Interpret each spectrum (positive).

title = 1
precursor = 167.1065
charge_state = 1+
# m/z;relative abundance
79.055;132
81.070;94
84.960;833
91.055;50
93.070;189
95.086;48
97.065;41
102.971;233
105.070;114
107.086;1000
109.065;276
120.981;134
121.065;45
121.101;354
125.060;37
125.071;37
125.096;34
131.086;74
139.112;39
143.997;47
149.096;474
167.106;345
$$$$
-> Composition C10H15O2+; not identified further. Eluted at 4.6 min.
Peak assignments: 167.106 C10H15O2+ precursor | 149.096 C10H13O+ (loss of H2O) | 131.086 C10H11+ (loss of 2 H2O) | 121.101 C9H13+ (loss of CH2O2) | 121.065 C8H9O+ (loss of C2H6O) | 109.065 C7H9O+ (loss of C3H6O) | 107.086 C8H11+ (loss of C2H4O2) | 105.070 C8H9+ (loss of C2H6O2) | 97.065 C6H9O+ (loss of C4H6O) | 95.086 C7H11+ (loss of C3H4O2) | 93.070 C7H9+ (loss of C3H6O2) | 91.055 C7H7+ (loss of C3H8O2) | 81.070 C6H9+ (loss of C4H6O2) | 79.055 C6H7+ (loss of C4H8O2)

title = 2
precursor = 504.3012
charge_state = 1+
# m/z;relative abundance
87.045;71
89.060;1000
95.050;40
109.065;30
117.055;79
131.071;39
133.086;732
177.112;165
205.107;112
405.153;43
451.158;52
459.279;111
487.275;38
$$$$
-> Ion C21H46NO12+, likely [M+NH4]+ of C21H42O12; structure open. Class: Carboxylic acids and derivatives. Eluted at 4.6 min.
Ranked candidates for C21H42O12 [M+NH4]+: O=C(O)CCOCCOCCOCCOCCOCCOCCOCCOCCOCCO 0.14 | COC(=O)COCCOCCOCCOCCOCCOCCOCCOCCOCCO 0.07 | not listed 0.79
Peak assignments: 459.279 C20H43O11+ (loss of CH3NO) | 205.107 C9H17O5+ | 177.112 C8H17O4+ | 133.086 C6H13O3+ | 117.055 C5H9O3+ | 95.050 C6H7O+ | 89.060 C4H9O2+ | 87.045 C4H7O2+

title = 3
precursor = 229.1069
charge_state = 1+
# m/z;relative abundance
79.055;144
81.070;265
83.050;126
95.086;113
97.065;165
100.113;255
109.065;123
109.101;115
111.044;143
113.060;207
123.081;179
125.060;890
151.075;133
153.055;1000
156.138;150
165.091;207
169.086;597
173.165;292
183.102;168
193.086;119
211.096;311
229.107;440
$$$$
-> Composition C11H17O5+; not identified further. Eluted at 4.2 min.
Peak assignments: 229.107 C11H17O5+ precursor | 211.096 C11H15O4+ (loss of H2O) | 193.086 C11H13O3+ (loss of 2 H2O) | 183.102 C10H15O3+ (loss of CH2O2) | 169.086 C9H13O3+ (loss of C2H4O2) | 165.091 C10H13O2+ (loss of CH2O2 + H2O) | 153.055 C8H9O3+ (loss of C3H8O2) | 151.075 C9H11O2+ (loss of C2H6O3) | 125.060 C7H9O2+ | 123.081 C8H11O+ | 113.060 C6H9O2+ | 111.044 C6H7O2+ | 109.101 C8H13+ | 109.065 C7H9O+ | 97.065 C6H9O+ | 95.086 C7H11+ | 83.050 C5H7O+ | 81.070 C6H9+ | 79.055 C6H7+

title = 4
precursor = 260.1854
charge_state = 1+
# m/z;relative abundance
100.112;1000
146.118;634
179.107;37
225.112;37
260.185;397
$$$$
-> Best ion formula, uncertain: C13H26NO4+. Eluted at 4.4 min.
Peak assignments: 260.185 C13H26NO4+ precursor | 146.118 C7H16NO2+ | 100.112 C6H14N+

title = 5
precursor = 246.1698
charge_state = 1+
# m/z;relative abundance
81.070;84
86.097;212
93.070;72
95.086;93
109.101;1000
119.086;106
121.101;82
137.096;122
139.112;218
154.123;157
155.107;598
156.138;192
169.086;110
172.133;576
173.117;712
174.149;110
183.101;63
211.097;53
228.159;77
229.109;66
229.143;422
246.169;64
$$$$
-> Composition C12H24NO4+; not identified further. Eluted at 4.3 min.
Peak assignments: 246.169 C12H24NO4+ precursor | 229.143 C12H21O4+ (loss of NH3) | 228.159 C12H22NO3+ (loss of H2O) | 183.101 C10H15O3+ (loss of C2H9NO) | 174.149 C9H20NO2+ (loss of C3H4O2) | 173.117 C9H17O3+ (loss of C3H7NO) | 172.133 C9H18NO2+ (loss of C3H6O2) | 169.086 C9H13O3+ (loss of C3H11NO) | 156.138 C9H18NO+ (loss of C3H6O3) | 155.107 C9H15O2+ (loss of C3H9NO2) | 154.123 C9H16NO+ (loss of C3H8O3) | 139.112 C9H15O+ | 137.096 C9H13O+ | 121.101 C9H13+ | 119.086 C9H11+ | 109.101 C8H13+ | 95.086 C7H11+ | 93.070 C7H9+ | 81.070 C6H9+

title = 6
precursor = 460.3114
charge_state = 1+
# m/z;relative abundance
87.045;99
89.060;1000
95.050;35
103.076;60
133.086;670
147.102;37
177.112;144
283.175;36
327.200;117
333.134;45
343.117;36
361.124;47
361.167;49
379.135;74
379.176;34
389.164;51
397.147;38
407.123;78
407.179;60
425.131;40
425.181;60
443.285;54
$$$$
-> Ion C20H46NO10+, likely [M+NH4]+ of C20H42O10; structure open. Eluted at 4.7 min.
Peak assignments: 443.285 C20H43O10+ (loss of NH3) | 177.112 C8H17O4+ | 133.086 C6H13O3+ | 103.076 C5H11O2+ | 89.060 C4H9O2+ | 87.045 C4H7O2+

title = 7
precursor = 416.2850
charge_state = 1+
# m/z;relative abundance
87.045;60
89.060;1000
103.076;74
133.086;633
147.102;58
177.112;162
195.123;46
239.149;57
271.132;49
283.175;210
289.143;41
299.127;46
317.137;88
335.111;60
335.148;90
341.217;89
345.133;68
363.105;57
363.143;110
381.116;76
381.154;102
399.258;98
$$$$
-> Ion C18H42NO9+, likely [M+NH4]+ of C18H38O9; structure open. Class: Organooxygen compounds. Eluted at 4.4 min.
Peak assignments: 399.258 C18H39O9+ (loss of NH3) | 341.217 C15H33O8+ (loss of C3H9NO) | 283.175 C12H27O7+ | 239.149 C10H23O6+ | 195.123 C8H19O5+ | 177.112 C8H17O4+ | 147.102 C7H15O3+ | 133.086 C6H13O3+ | 103.076 C5H11O2+ | 89.060 C4H9O2+ | 87.045 C4H7O2+

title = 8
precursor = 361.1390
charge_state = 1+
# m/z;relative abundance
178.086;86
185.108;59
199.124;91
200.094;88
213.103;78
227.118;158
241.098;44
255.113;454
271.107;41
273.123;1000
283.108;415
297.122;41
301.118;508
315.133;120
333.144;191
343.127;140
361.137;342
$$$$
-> Ion C18H21N2O6+, likely [M+H]+ of C18H20N2O6; structure open. Eluted at 4.4 min.
Ranked candidates for C18H20N2O6 [M+H]+: CC1=C(CCC(=O)O)C(=Cc2[nH]c(C=O)c(C)c2CCC(=O)O)NC1=O (in silico) 0.09 | Cc1c(-c2[nH]c(C=O)c(CCC(=O)O)c2C)[nH]c(C=O)c1CCC(=O)O (in silico) 0.03 | Cc1c(C=O)[nH]c(-c2[nH]c(C=O)c(C)c2CCC(=O)O)c1CCC(=O)O (in silico) 0.03 | not listed 0.85
Peak assignments: 361.137 C18H21N2O6+ precursor | 333.144 C17H21N2O5+ (loss of CO) | 301.118 C16H17N2O4+ (loss of C2H4O2) | 283.108 C16H15N2O3+ (loss of C2H6O3) | 273.123 C15H17N2O3+ (loss of C3H4O3) | 271.107 C15H15N2O3+ (loss of C3H6O3) | 255.113 C15H15N2O2+ | 241.098 C14H13N2O2+ | 227.118 C14H15N2O+ | 213.103 C13H13N2O+ | 199.124 C13H15N2+ | 185.108 C12H13N2+ | 178.086 C10H12NO2+

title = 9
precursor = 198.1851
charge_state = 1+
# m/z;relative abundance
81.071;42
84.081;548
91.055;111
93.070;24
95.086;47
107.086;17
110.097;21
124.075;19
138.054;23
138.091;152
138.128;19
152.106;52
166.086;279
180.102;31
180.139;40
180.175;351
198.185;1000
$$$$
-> Ion C12H24NO+, likely [M+H]+ of C12H23NO; structure open. Eluted at 4.4 min.
Peak assignments: 198.185 C12H24NO+ precursor | 180.175 C12H22N+ (loss of H2O) | 95.086 C7H11+ | 93.070 C7H9+ | 91.055 C7H7+ | 84.081 C5H10N+ | 81.071 C6H9+

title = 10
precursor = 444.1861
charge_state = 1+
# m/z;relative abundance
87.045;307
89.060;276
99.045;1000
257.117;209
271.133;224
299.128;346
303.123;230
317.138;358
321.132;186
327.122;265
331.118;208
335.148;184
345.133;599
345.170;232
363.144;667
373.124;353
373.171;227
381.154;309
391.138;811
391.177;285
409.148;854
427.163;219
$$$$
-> Ion C20H30NO10+, likely [M+NH4]+ of C20H26O10; structure open. Eluted at 4.7 min.
Peak assignments: 381.154 C19H25O8+ (loss of CH5NO2) | 363.144 C19H23O7+ (loss of CH7NO3) | 345.133 C19H21O6+ (loss of CH9NO4) | 335.148 C18H23O6+ | 331.118 C18H19O6+ | 317.138 C18H21O5+ | 303.123 C17H19O5+ | 299.128 C18H19O4+ | 271.133 C17H19O3+ | 99.045 C5H7O2+ | 89.060 C4H9O2+ | 87.045 C4H7O2+

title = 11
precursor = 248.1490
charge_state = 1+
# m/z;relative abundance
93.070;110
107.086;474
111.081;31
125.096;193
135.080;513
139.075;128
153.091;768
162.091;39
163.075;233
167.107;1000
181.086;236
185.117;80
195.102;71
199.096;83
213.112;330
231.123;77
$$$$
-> Composition C11H22NO5+; not identified further. Eluted at 4.3 min.
Peak assignments: 231.123 C11H19O5+ (loss of NH3) | 213.112 C11H17O4+ (loss of H2O + NH3) | 199.096 C10H15O4+ (loss of CH7NO) | 195.102 C11H15O3+ (loss of 2 H2O + NH3) | 185.117 C10H17O3+ (loss of CH5NO2) | 181.086 C10H13O3+ (loss of CH9NO2) | 167.107 C10H15O2+ (loss of CH7NO3) | 163.075 C10H11O2+ (loss of CH11NO3) | 153.091 C9H13O2+ (loss of C2H9NO3) | 139.075 C8H11O2+ | 135.080 C9H11O+ | 125.096 C8H13O+ | 107.086 C8H11+ | 93.070 C7H9+

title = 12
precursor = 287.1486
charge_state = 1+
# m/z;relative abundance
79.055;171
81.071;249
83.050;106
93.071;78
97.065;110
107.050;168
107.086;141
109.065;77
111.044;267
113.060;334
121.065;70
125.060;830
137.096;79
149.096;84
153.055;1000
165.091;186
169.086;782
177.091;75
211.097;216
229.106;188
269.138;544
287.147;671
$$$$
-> Not annotated. Eluted at 4.4 min.

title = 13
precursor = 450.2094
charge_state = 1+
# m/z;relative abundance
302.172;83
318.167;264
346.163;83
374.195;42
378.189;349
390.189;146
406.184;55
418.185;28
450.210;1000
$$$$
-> Composition C21H33NNaO8+; not identified further. This ion alone may not settle the call. Eluted at 4.3 min.
Peak assignments: 450.210 C21H33NNaO8+ precursor | 418.185 C20H29NNaO7+ (loss of CH4O) | 406.184 C19H29NNaO7+ (loss of C2H4O) | 390.189 C19H29NNaO6+ (loss of C2H4O2) | 378.189 C18H29NNaO6+ (loss of C3H4O2) | 374.195 C19H29NNaO5+ (loss of C2H4O3) | 346.163 C17H25NNaO5+ | 318.167 C16H25NNaO4+ | 302.172 C16H25NNaO3+

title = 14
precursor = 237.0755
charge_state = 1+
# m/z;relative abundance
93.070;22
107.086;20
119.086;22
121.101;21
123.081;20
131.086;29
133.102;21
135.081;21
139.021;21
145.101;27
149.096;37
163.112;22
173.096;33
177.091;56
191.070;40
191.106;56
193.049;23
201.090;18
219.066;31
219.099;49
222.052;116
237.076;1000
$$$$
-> Ion C12H13O5+, likely [M+H]+ of C12H12O5; structure open. Eluted at 4.6 min.
Peak assignments: 237.076 C12H13O5+ precursor | 222.052 C11H10O5+• | 219.066 C12H11O4+ (loss of H2O) | 193.049 C10H9O4+ (loss of C2H4O) | 191.070 C11H11O3+ (loss of CH2O2) | 149.096 C10H13O+ (loss of C2O4) | 135.081 C9H11O+ | 131.086 C10H11+ | 123.081 C8H11O+ | 121.101 C9H13+ | 119.086 C9H11+ | 107.086 C8H11+ | 93.070 C7H9+

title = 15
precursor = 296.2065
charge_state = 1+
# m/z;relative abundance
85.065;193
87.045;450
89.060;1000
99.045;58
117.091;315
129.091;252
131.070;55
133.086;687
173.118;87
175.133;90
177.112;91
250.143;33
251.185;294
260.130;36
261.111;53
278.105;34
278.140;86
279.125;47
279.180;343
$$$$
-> Ion C13H30NO6+, likely [M+NH4]+ of C13H26O6; structure open. Eluted at 4.5 min.
Ranked candidates for C13H26O6 [M+NH4]+: C=CCOCCOCCOCCOCCOCCO 0.49 | not listed 0.51
Peak assignments: 279.180 C13H27O6+ (loss of NH3) | 251.185 C12H27O5+ (loss of CH3NO) | 177.112 C8H17O4+ | 175.133 C9H19O3+ | 133.086 C6H13O3+ | 131.070 C6H11O3+ | 129.091 C7H13O2+ | 117.091 C6H13O2+ | 99.045 C5H7O2+ | 89.060 C4H9O2+ | 87.045 C4H7O2+ | 85.065 C5H9O+

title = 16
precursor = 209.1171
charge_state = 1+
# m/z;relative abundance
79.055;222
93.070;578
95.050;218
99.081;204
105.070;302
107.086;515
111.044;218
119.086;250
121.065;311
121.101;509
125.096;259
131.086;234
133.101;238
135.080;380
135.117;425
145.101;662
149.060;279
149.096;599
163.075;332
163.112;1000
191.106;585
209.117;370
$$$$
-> Composition C12H17O3+; not identified further. Eluted at 4.4 min.
Peak assignments: 209.117 C12H17O3+ precursor | 191.106 C12H15O2+ (loss of H2O) | 163.112 C11H15O+ (loss of CH2O2) | 163.075 C10H11O2+ (loss of C2H6O) | 149.096 C10H13O+ (loss of C2H4O2) | 149.060 C9H9O2+ (loss of C3H8O) | 145.101 C11H13+ (loss of CH2O2 + H2O) | 135.117 C10H15+ (loss of C2H2O3) | 135.080 C9H11O+ (loss of C3H6O2) | 133.101 C10H13+ (loss of C2H4O3) | 131.086 C10H11+ (loss of C2H6O3) | 125.096 C8H13O+ (loss of C4H4O2) | 121.101 C9H13+ (loss of C3H4O3) | 121.065 C8H9O+ (loss of C4H8O2) | 119.086 C9H11+ (loss of C3H6O3) | 111.044 C6H7O2+ (loss of C6H10O) | 107.086 C8H11+ | 105.070 C8H9+ | 99.081 C6H11O+ | 95.050 C6H7O+ | 93.070 C7H9+ | 79.055 C6H7+

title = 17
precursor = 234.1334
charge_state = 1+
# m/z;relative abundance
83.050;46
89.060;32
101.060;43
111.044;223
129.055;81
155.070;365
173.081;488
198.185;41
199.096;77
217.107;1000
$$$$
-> Composition C10H20NO5+; not identified further. Eluted at 4.5 min.
Peak assignments: 217.107 C10H17O5+ (loss of NH3) | 199.096 C10H15O4+ (loss of H2O + NH3) | 173.081 C8H13O4+ (loss of C2H7NO) | 155.070 C8H11O3+ (loss of C2H9NO2) | 129.055 C6H9O3+ | 111.044 C6H7O2+ | 101.060 C5H9O2+ | 83.050 C5H7O+

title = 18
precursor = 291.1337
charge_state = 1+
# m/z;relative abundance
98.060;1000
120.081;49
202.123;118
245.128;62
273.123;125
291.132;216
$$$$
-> Ion C15H19N2O4+, likely [M+H]+ of C15H18N2O4; structure open. Eluted at 4.5 min.
Peak assignments: 291.132 C15H19N2O4+ precursor | 245.128 C14H17N2O2+ (loss of CH2O2) | 202.123 C13H16NO+ (loss of C2H3NO3) | 120.081 C8H10N+ | 98.060 C5H8NO+

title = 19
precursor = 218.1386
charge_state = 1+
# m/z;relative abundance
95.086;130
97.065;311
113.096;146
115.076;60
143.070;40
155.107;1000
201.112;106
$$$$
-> Composition C10H20NO4+; not identified further. Eluted at 4.3 min.
Peak assignments: 201.112 C10H17O4+ (loss of NH3) | 155.107 C9H15O2+ (loss of CH5NO2) | 115.076 C6H11O2+ | 113.096 C7H13O+ | 97.065 C6H9O+ | 95.086 C7H11+

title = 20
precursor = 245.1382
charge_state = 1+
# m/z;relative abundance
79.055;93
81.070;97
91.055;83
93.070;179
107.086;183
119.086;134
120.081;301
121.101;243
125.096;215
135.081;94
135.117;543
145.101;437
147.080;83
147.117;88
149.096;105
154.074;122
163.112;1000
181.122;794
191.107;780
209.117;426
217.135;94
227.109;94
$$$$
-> No confident match or formula. Eluted at 4.4 min.

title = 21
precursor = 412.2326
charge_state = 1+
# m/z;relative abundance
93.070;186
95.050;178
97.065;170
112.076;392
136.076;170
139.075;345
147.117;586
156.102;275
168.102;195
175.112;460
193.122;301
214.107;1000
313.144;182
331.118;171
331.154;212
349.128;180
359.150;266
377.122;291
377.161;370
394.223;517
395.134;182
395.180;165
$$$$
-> Best ion formula, uncertain: C21H34NO7+. Eluted at 4.6 min.
Peak assignments: 394.223 C21H32NO6+ (loss of H2O) | 331.154 C19H23O5+ (loss of C2H11NO2) | 313.144 C19H21O4+ (loss of C2H13NO3) | 214.107 C10H16NO4+ | 193.122 C12H17O2+ | 175.112 C12H15O+ | 168.102 C9H14NO2+ | 156.102 C8H14NO2+ | 147.117 C11H15+ | 139.075 C8H11O2+ | 136.076 C8H10NO+ | 112.076 C6H10NO+ | 97.065 C6H9O+ | 95.050 C6H7O+ | 93.070 C7H9+

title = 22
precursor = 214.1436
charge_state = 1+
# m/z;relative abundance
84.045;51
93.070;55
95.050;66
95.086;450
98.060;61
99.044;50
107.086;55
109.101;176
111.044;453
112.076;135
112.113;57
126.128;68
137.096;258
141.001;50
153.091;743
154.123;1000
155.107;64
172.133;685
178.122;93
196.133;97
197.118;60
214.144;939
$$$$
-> Ion C11H20NO3+, likely [M+H]+ of C11H19NO3; structure open. Eluted at 4.6 min.
Peak assignments: 214.144 C11H20NO3+ precursor | 197.118 C11H17O3+ (loss of NH3) | 196.133 C11H18NO2+ (loss of H2O) | 178.122 C11H16NO+ (loss of 2 H2O) | 172.133 C9H18NO2+ (loss of C2H2O) | 155.107 C9H15O2+ (loss of C2H5NO) | 154.123 C9H16NO+ (loss of C2H4O2) | 153.091 C9H13O2+ (loss of C2H7NO) | 137.096 C9H13O+ (loss of C2H7NO2) | 126.128 C8H16N+ (loss of C3H4O3) | 112.113 C7H14N+ | 112.076 C6H10NO+ | 111.044 C6H7O2+ | 109.101 C8H13+ | 107.086 C8H11+ | 99.044 C5H7O2+ | 98.060 C5H8NO+ | 95.086 C7H11+ | 95.050 C6H7O+ | 93.070 C7H9+ | 84.045 C4H6NO+

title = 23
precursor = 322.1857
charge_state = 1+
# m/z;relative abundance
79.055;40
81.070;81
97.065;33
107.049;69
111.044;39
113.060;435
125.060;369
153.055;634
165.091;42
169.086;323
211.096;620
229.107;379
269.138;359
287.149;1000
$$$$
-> Ion C14H28NO7+, likely [M+NH4]+ of C14H24O7; structure open. Eluted at 4.2 min.
Peak assignments: 287.149 C14H23O6+ (loss of H2O + NH3) | 269.138 C14H21O5+ (loss of 2 H2O + NH3) | 229.107 C11H17O5+ (loss of C3H11NO2) | 211.096 C11H15O4+ | 169.086 C9H13O3+ | 165.091 C10H13O2+ | 153.055 C8H9O3+ | 125.060 C7H9O2+ | 113.060 C6H9O2+ | 107.049 C7H7O+ | 81.070 C6H9+ | 79.055 C6H7+

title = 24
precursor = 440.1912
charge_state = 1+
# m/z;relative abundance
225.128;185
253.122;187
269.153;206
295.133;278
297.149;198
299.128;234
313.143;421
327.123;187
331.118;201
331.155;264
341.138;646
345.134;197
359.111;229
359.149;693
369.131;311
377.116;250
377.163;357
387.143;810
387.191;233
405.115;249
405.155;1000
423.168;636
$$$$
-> Composition C21H30NO9+; not identified further. Eluted at 4.7 min.
Peak assignments: 405.155 C21H25O8+ (loss of H2O + NH3) | 387.191 C18H29NO8+• | 359.149 C20H23O6+ (loss of CH7NO3) | 345.134 C19H21O6+ (loss of C2H9NO3) | 341.138 C20H21O5+ (loss of CH9NO4) | 331.155 C19H23O5+ | 331.118 C18H19O6+ | 327.123 C19H19O5+ | 313.143 C19H21O4+ | 299.128 C18H19O4+ | 297.149 C19H21O3+ | 295.133 C19H19O3+ | 269.153 C18H21O2+ | 225.128 C16H17O+

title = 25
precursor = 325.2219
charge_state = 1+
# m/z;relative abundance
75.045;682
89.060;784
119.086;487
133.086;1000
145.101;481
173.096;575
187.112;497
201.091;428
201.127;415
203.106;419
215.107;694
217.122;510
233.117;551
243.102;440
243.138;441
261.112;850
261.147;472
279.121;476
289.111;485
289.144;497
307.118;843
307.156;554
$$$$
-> Ion C15H33O7+, likely [M+H]+ of C15H32O7; structure open. Eluted at 4.5 min.
Peak assignments: 173.096 C12H13O+ | 145.101 C11H13+ | 133.086 C6H13O3+ | 119.086 C9H11+ | 89.060 C4H9O2+ | 75.045 C3H7O2+

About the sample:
Source given for the study: environmental samples
Mass spectrometer: Q Exactive
Run details: extract: solid phase extraction (PPL), methanol elution; material: seawater dissolved organic matter; method: C18 reverse phase, Q Exactive; setting: nearshore; depth (m): 14
Project: DOM samples from Aruba 2019
